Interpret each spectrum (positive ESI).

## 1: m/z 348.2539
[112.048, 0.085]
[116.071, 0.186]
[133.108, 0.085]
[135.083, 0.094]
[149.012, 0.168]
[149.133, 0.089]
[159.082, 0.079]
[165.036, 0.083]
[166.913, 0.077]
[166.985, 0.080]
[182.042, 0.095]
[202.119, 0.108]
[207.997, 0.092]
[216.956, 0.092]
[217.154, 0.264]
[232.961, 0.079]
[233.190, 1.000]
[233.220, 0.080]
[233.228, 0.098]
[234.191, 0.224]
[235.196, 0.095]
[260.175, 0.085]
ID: Composition C21H34NO3+; not identified further. Eluted at 293 s.

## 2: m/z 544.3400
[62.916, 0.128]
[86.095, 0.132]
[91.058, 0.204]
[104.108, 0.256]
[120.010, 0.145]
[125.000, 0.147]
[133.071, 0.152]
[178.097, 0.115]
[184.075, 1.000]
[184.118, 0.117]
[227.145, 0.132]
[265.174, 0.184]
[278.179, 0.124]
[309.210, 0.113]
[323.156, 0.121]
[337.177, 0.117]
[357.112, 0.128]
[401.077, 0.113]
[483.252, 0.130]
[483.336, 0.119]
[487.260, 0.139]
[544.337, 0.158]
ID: Lipid: LPC 20:4 (C28H50NO7P, [M+H]+). Eluted at 392 s.

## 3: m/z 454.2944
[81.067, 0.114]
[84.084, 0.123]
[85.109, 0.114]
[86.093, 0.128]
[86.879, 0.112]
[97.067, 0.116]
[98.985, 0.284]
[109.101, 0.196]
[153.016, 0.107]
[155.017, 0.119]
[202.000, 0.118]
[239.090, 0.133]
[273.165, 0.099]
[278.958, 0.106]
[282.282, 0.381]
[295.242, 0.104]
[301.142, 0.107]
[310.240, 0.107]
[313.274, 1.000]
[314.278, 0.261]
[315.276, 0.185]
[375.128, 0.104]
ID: Fragments are those of a lysophosphatidylethanolamine. Mass fits LPE 16:0, C21H44NO7P, as [M+H]+. Eluted at 402 s.

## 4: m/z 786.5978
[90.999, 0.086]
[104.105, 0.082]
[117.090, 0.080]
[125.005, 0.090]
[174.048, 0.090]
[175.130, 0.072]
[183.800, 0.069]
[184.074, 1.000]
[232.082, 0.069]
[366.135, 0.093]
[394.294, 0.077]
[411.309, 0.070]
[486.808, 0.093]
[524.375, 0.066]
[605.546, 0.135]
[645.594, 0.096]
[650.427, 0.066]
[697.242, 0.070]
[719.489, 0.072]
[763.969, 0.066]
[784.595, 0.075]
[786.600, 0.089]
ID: Level 3: PC 36:2 | C44H84NO8P | [M+H]+. Eluted at 419 s.

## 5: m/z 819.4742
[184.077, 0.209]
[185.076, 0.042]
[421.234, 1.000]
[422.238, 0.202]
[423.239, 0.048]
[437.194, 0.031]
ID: Composition C36H78NaO14P2+; not identified further. Class: Organic phosphoric acids and derivatives. Eluted at 424 s.

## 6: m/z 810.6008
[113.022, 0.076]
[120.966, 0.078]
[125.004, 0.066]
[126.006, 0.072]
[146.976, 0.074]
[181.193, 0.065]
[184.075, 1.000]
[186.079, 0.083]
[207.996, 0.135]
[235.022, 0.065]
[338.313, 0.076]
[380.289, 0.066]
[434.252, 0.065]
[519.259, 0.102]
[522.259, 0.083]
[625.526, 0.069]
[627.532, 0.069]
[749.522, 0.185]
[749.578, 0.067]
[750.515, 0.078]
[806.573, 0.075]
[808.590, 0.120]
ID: Level 3: PC 38:4 | C46H84NO8P | [M+H]+. Eluted at 494 s.

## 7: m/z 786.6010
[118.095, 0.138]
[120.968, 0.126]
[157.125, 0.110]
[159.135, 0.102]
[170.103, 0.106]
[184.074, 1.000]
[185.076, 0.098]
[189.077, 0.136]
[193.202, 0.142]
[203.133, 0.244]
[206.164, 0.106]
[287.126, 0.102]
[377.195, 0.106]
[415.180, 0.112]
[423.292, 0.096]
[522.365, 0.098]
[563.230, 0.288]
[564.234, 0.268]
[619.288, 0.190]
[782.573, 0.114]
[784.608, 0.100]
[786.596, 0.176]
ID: [M+H]+ of PC 36:2, C44H84NO8P (rule-based lipid annotation). Sum composition; the individual chains are not resolved. Eluted at 696 s.

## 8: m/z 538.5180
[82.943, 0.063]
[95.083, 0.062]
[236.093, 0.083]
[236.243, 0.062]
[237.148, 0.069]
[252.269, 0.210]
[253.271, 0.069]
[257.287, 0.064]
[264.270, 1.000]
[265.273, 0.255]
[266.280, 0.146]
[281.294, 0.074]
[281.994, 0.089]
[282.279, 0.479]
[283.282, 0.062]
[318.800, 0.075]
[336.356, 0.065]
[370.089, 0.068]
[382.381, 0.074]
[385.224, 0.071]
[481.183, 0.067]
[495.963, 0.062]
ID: [M+H]+ of Cer 18:1;O2/16:0, C34H67NO3 (rule-based lipid annotation). Eluted at 749 s.

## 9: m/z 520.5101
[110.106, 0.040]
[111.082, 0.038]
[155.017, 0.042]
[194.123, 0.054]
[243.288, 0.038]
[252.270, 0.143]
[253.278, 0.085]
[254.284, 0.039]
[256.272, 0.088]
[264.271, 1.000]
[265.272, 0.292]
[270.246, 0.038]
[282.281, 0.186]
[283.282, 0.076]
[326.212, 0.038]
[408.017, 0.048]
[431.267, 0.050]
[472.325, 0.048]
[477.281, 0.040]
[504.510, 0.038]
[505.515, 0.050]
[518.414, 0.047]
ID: Level 3: Cer 18:1;O2/16:0 | C34H67NO3 | [M+H-H2O]+. Eluted at 754 s.

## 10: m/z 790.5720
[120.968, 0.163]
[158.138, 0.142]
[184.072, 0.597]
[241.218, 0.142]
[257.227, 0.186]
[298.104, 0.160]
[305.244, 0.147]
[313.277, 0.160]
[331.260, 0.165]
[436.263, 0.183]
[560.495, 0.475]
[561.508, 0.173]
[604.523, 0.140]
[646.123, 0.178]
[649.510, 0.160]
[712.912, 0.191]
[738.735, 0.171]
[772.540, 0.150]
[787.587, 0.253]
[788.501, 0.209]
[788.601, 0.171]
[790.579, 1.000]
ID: Level 3: PC O-38:7 | C46H80NO7P | [M+H]+. Sum composition; the individual chains are not resolved. Eluted at 759 s.

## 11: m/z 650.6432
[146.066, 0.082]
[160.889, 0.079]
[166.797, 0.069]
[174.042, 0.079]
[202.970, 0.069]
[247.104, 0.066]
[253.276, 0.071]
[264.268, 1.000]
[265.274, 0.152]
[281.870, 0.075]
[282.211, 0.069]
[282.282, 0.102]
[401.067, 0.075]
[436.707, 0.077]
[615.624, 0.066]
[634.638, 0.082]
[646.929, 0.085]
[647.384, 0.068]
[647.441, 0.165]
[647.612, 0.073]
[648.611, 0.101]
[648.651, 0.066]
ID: Lipid: Cer 18:1;O2/24:0 (C42H83NO3, [M+H]+). Eluted at 762 s.

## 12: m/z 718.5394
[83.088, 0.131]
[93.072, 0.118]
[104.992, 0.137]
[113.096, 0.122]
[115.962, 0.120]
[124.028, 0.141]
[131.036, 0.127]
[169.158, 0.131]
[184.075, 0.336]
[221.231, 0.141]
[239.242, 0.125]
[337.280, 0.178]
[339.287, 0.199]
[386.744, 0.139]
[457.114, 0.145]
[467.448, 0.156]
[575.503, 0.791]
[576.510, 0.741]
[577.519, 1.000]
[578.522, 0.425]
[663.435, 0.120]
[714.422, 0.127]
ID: Composition C39H77NO8P+; not identified further. Class: Glycerophospholipids. Eluted at 789 s.

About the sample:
Species named by the depositors: Homo sapiens
Mass spectrometer: maXis
Preparation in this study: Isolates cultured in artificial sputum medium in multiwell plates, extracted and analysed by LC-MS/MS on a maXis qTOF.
Medium: artificial sputum medium
Material: culture
Dataset: CF Strains ASM Media
Keywords: Cystic Fibrosis, isolates, pathogen
Repository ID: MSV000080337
